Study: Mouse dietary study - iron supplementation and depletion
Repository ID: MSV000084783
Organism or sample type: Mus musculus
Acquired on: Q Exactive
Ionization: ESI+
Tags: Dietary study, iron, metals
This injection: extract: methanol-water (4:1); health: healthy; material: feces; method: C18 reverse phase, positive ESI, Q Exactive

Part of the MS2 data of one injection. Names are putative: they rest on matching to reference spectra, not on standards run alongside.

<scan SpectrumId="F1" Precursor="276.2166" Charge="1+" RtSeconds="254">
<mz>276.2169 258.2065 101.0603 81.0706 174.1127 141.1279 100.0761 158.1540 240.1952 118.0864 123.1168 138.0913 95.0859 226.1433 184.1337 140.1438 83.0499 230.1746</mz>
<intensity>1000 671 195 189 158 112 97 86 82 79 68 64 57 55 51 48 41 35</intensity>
<assignment>"C14H30NO4+ (precursor)" "C14H28NO3+ (loss of H2O)" "C5H9O2+" "C6H9+" "C8H16NO3+" "C9H17O+" "C5H10NO+" "C9H20NO+" "C14H26NO2+ (loss of 2 H2O)" "C5H12NO2+" "C9H15+" "C8H12NO+" "C7H11+" "" "" "C9H18N+" "C5H7O+" "C12H24NO3+ (loss of C2H6O)"</assignment>
</scan>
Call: Likely formula C14H29NO4 ([M+H]+, ion C14H30NO4+). Estimated probability 0.93.

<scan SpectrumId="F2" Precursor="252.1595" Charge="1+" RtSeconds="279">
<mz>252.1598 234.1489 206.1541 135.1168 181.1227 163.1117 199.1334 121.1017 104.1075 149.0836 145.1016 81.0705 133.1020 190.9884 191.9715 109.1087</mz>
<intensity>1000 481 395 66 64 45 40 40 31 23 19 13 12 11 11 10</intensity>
<assignment>"C14H22NO3+ (precursor)" "C14H20NO2+ (loss of H2O)" "C13H20NO+ (loss of CH2O2)" "C10H15+" "C11H17O2+ (loss of C3H5NO)" "C11H15O+ (loss of C3H7NO2)" "C11H19O3+ (loss of C3H3N)" "C9H13+" "C5H14NO+" "" "" "" "" "" "" ""</assignment>
</scan>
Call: Likely formula C14H21NO3 ([M+H]+, ion C14H22NO3+). Estimated probability 0.90.
Ranked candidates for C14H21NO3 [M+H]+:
CC(C)CC(NCCc1ccc(O)cc1)C(=O)O: 0.10
8-(5-hydroxy-6-methyl-2-pyridinyl)octanoic acid, Cc1nc(CCCCCCCC(=O)O)ccc1O: 0.06
2-[(2-hydroxy-2-phenylethyl)amino]-4-methylpentanoic acid, CC(C)CC(NCC(O)c1ccccc1)C(=O)O: 0.05
none of these: 0.79

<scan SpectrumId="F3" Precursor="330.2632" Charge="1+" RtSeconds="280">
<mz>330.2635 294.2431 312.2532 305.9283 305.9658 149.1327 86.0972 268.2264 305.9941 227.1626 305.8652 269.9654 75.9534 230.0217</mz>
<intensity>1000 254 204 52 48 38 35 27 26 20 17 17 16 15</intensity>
<assignment>"C18H36NO4+ (precursor)" "C18H32NO2+ (loss of 2 H2O)" "C18H34NO3+ (loss of H2O)" "" "" "C11H17+" "C5H12N+" "C16H30NO2+ (loss of C2H6O2)" "" "" "" "" "" ""</assignment>
</scan>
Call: The ion is C18H36NO4+. Estimated probability 0.98.
Ranked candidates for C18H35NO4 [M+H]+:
CC1NC(CCCCCCCCCC(O)CC(=O)O)CCC1O: 0.08
CC(O)C1CCC(CCCCCCCCCC(O)CC(=O)O)N1: 0.05
none of these: 0.87

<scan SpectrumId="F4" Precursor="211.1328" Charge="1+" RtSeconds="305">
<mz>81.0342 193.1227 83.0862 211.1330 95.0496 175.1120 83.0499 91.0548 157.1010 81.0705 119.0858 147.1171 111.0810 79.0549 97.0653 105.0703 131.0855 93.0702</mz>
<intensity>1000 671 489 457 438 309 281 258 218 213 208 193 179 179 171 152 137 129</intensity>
<assignment>"C5H5O+" "C12H17O2+ (loss of H2O)" "C6H11+" "C12H19O3+ (precursor)" "C6H7O+" "C12H15O+ (loss of 2 H2O)" "C5H7O+" "C7H7+" "C12H13+ (loss of 3 H2O)" "C6H9+" "C9H11+ (loss of C3H8O3)" "C11H15+ (loss of CH2O2 + H2O)" "C7H11O+" "C6H7+" "C6H9O+" "C8H9+" "C10H11+ (loss of C2H8O3)" "C7H9+"</assignment>
</scan>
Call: The ion is C12H19O3+. Estimated probability 1.00.

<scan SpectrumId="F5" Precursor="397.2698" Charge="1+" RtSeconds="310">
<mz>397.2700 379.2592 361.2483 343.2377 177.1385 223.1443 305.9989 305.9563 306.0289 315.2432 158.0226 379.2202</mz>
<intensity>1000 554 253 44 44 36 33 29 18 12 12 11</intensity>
<assignment>"C21H37N2O5+ (precursor)" "C21H35N2O4+ (loss of H2O)" "C21H33N2O3+ (loss of 2 H2O)" "C21H31N2O2+ (loss of 3 H2O)" "C11H17N2+" "C12H19N2O2+" "" "" "" "" "" ""</assignment>
</scan>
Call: The ion is C21H37N2O5+. Estimated probability 0.93.

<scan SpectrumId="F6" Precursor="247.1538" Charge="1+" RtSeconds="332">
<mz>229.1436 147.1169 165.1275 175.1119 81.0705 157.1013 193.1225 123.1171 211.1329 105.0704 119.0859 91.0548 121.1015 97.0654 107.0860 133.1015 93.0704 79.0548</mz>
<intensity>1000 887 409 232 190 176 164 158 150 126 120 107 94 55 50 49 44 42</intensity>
<assignment>"C12H21O4+ (loss of H2O)" "C11H15+" "C11H17O+ (loss of CH6O4)" "C12H15O+ (loss of H8O4)" "C6H9+" "C12H13+ (loss of H10O5)" "C12H17O2+ (loss of 3 H2O)" "C9H15+" "C12H19O3+ (loss of 2 H2O)" "C8H9+" "C9H11+" "C7H7+" "C9H13+" "C6H9O+" "C8H11+" "C10H13+" "C7H9+" "C6H7+"</assignment>
</scan>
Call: Likely formula C12H22O5 ([M+H]+, ion C12H23O5+). Estimated probability 1.00.
Ranked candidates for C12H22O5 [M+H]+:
3-hydroxydodecanedioic acid, O=C(O)CCCCCCCCC(O)CC(=O)O: 0.43
6-hydroxydodecanedioic acid, O=C(O)CCCCCC(O)CCCCC(=O)O: 0.08
5-hydroxydodecanedioic acid, O=C(O)CCCCCCC(O)CCCC(=O)O: 0.05
none of these: 0.44

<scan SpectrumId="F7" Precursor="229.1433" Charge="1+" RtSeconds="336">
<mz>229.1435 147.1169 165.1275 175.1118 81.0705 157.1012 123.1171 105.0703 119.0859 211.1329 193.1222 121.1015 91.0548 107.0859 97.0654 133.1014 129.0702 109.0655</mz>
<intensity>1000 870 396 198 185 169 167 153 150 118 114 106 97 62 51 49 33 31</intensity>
<assignment>"C12H21O4+ (precursor)" "C11H15+ (loss of CH6O4)" "C11H17O+ (loss of CH2O2 + H2O)" "C12H15O+ (loss of 3 H2O)" "C6H9+" "C12H13+ (loss of H8O4)" "C9H15+" "C8H9+" "C9H11+" "" "C12H17O2+ (loss of 2 H2O)" "C9H13+" "C7H7+" "C8H11+" "C6H9O+" "C10H13+ (loss of C2H8O4)" "C10H9+" "C7H9O+"</assignment>
</scan>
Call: C12H20O4, [M+H]+: FA 12:2;O2 or an isomer (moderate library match).

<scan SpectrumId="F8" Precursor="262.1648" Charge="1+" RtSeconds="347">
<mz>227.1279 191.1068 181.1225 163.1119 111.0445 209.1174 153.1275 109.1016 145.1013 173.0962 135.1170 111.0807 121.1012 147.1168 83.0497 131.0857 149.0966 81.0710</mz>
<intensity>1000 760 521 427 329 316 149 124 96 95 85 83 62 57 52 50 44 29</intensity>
<assignment>"C12H19O4+ (loss of H2O + NH3)" "C12H15O2+ (loss of H9NO3)" "C11H17O2+ (loss of CH7NO3)" "C11H15O+ (loss of CH9NO4)" "C6H7O2+" "C12H17O3+ (loss of 2 H2O + NH3)" "C10H17O+" "C8H13+" "C11H13+" "C12H13O+ (loss of H11NO4)" "C10H15+" "C7H11O+" "C9H13+" "C11H15+" "C5H7O+" "C10H11+" "C10H13O+" ""</assignment>
</scan>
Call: Likely formula C12H20O5 ([M+NH4]+, ion C12H24NO5+). Estimated probability 0.98.
Ranked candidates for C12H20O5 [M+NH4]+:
4-Oxododecanedioic acid, O=C(O)CCCCCCCC(=O)CCC(=O)O: 0.30
6-Oxododecanedioic acid, O=C(O)CCCCCC(=O)CCCCC(=O)O: 0.04
none of these: 0.66
